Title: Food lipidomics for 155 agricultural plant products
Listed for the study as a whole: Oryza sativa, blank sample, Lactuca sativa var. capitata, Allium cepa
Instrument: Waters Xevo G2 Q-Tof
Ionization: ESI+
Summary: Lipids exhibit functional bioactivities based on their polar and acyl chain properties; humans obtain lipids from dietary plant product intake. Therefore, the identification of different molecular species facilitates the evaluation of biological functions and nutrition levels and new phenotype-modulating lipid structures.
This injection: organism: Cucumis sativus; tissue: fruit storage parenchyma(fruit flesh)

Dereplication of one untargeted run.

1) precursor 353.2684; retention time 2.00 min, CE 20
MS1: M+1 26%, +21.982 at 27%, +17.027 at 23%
S [over 50%]: [261.2197 [C18H29O+ (C3H8O3 lost)] 109.1014 [C8H13+]]
M [15 to 50%]: [243.2064 145.0996 [C11H13+] 135.1194 131.0868 [C10H11+] 121.1008 [C9H13+] 119.0860 [C9H11+] 117.0702 [C9H9+] 107.0888]
Annotation: Ion C21H37O4+, likely [M+H]+ of C21H36O4; structure open. (p = 0.91)

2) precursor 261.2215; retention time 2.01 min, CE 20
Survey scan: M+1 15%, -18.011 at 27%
S [over 50%]: [147.1170 [C11H15+ (C7H14O lost)] 135.1154 [C10H15+ (C8H14O lost)] 121.1007 [C9H13+ (C9H16O lost)] 107.0820]
M [15 to 50%]: [243.2088 [C18H27+ (H2O lost)] 161.1391 149.1341 [C11H17+ (C7H12O lost)] 131.0826 112.0867 109.0936]
Annotation: Composition C18H29O+; not identified further. (p = 0.97)

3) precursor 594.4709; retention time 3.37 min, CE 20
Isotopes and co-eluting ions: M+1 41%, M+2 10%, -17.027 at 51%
S [over 50%]: [397.3824 [C29H49+ (C6H15NO6 lost)]]
M [15 to 50%]: [398.3821 [C28H48N+ (C7H16O6 lost)] 149.1325 [C11H17+] 145.0531 135.1172 [C10H15+] 127.0378 [C6H7O3+]]
W [up to 15%]: [216.1788 163.0636 161.1294 145.0441]
Annotation: Composition C35H64NO6+; not identified further. (p = 1.00)

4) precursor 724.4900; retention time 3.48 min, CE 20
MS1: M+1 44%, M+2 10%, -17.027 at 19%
S [over 50%]: [595.4714]
M [15 to 50%]: [596.4753]
W [up to 15%]: [597.4819 317.2510 [C21H33O2+] 149.1318 [C11H17+] 136.1201 135.1138 121.0998 [C9H13+] 119.0858 [C9H11+] 107.0843 [C8H11+]]
Annotation: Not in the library, but it fragments like PE 36:6 offset by -12.0000 = -C. That gives C40H70NO8P ([M+H]+). Treat the relationship as a lead only.

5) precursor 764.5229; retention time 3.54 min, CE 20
S [over 50%]: [184.0718 [C5H15NO4P+]]
Annotation: Composition C43H75NO8P+; not identified further. (p = 0.96)

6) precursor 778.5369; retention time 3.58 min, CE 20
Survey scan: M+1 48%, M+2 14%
S [over 50%]: [184.0727 [C5H15NO4P+]]
M [15 to 50%]: [778.5359 [precursor]]
W [up to 15%]: [185.0756]
Annotation: Ion C44H77NO8P+, likely [M+H]+ of C44H76NO8P; structure open. (p = 0.96)

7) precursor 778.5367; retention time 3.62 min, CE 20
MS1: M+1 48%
S [over 50%]: [184.0729 [C5H15NO4P+]]
M [15 to 50%]: [778.5377 [precursor]]
W [up to 15%]: [185.0765]
Annotation: Ion C44H77NO8P+, likely [M+H]+ of C44H76NO8P; structure open. (p = 0.96)

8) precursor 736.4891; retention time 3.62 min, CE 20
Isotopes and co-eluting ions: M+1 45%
S [over 50%]: [595.4706]
M [15 to 50%]: [596.4754]
W [up to 15%]: [597.4796 304.2640 135.1157 121.1011 [C9H13+]]
Annotation: [M+H]+ of PE 36:6, C41H70NO8P (rule-based lipid annotation). Sum composition; the individual chains are not resolved.

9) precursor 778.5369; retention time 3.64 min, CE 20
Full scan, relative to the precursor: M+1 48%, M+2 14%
S [over 50%]: [184.0728 [C5H15NO4P+]]
M [15 to 50%]: [778.5363 [precursor]]
W [up to 15%]: [185.0758]
Annotation: Ion C44H77NO8P+, likely [M+H]+ of C44H76NO8P; structure open. Class: Glycerophospholipids. (p = 0.96)

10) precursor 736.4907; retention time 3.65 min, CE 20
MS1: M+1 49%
S [over 50%]: [595.4728 [C39H63O4+ (C2H8NO4P lost)]]
M [15 to 50%]: [596.4755]
W [up to 15%]: [597.4761 304.2602 161.1335 121.1024 [C9H13+] 107.0864]
Annotation: Level 3: PE 36:6 | C41H70NO8P | [M+H]+. Only the total of carbons and double bonds is known.

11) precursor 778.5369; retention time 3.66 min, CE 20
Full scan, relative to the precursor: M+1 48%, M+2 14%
S [over 50%]: [184.0728 [C5H15NO4P+]]
M [15 to 50%]: [778.5375 [precursor]]
W [up to 15%]: [185.0763]
Annotation: Ion C44H77NO8P+, likely [M+H]+ of C44H76NO8P; structure open. Class: Glycerophospholipids. (p = 0.96)

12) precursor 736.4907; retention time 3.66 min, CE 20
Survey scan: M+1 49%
S [over 50%]: [595.4712 [C39H63O4+ (C2H8NO4P lost)]]
M [15 to 50%]: [596.4723]
W [up to 15%]: [736.5018 597.4866 [C39H65O4+ (C2H6NO4P lost)] 121.0996 [C9H13+]]
Annotation: Level 3: PE 36:6 | C41H70NO8P | [M+H]+. Sum composition; the individual chains are not resolved.

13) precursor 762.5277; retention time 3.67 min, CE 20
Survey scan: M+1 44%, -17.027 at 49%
S [over 50%]: [573.4883 [C37H65O4+ (C3H12NO6P lost)]]
M [15 to 50%]: [574.4926]
W [up to 15%]: [575.5003 184.0779]
Annotation: Composition C40H77NO10P+; not identified further. Class: Glycerophospholipids. (p = 0.98)

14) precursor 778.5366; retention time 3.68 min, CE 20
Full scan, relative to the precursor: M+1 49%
S [over 50%]: [184.0731 [C5H15NO4P+]]
M [15 to 50%]: [778.5366 [precursor]]
W [up to 15%]: [185.0763]
Annotation: Ion C44H77NO8P+, likely [M+H]+ of C44H76NO8P; structure open. (p = 0.96)

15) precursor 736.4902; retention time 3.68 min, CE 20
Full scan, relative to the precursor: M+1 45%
S [over 50%]: [595.4699]
M [15 to 50%]: [596.4733]
W [up to 15%]: [736.4913 [precursor] 597.4962 597.4713 335.2601 [C21H35O3+] 261.2195 121.0998 [C9H13+]]
Annotation: Fragments are those of a phosphatidylethanolamine. Mass fits PE 36:6, C41H70NO8P, as [M+H]+.

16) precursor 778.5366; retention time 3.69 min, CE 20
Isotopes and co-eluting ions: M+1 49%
S [over 50%]: [184.0728 [C5H15NO4P+]]
M [15 to 50%]: [778.5341 [precursor]]
W [up to 15%]: [185.0764]
Annotation: Ion C44H77NO8P+, likely [M+H]+ of C44H76NO8P; structure open. Class: Glycerophospholipids. (p = 0.96)

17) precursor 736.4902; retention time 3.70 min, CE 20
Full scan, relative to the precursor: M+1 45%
S [over 50%]: [595.4706]
M [15 to 50%]: [596.4705 226.8372]
W [up to 15%]: [304.2700 261.2054 [C14H29O4+] 187.1482 [C14H19+] 173.1338 149.1370 133.1038 121.1035]
Annotation: Level 3: PE 36:6 | C41H70NO8P | [M+H]+.

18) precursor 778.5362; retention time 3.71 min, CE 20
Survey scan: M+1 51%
S [over 50%]: [184.0728 [C5H15NO4P+]]
M [15 to 50%]: [778.5390 [precursor]]
W [up to 15%]: [185.0761]
Annotation: Ion C44H77NO8P+, likely [M+H]+ of C44H76NO8P; structure open. Class: Glycerophospholipids. (p = 0.96)

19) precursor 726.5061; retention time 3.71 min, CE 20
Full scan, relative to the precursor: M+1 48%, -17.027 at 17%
S [over 50%]: [597.4869]
M [15 to 50%]: [598.4904]
W [up to 15%]: [599.4974 317.2476 184.0719 [C5H15NO4P+] 169.0257 121.0957]
Annotation: Composition C40H73NO8P+; not identified further. (p = 0.98)

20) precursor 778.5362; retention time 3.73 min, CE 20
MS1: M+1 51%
S [over 50%]: [184.0730 [C5H15NO4P+]]
M [15 to 50%]: [778.5377 [precursor]]
W [up to 15%]: [185.0766]
Annotation: Ion C44H77NO8P+, likely [M+H]+ of C44H76NO8P; structure open. Class: Glycerophospholipids. (p = 0.96)
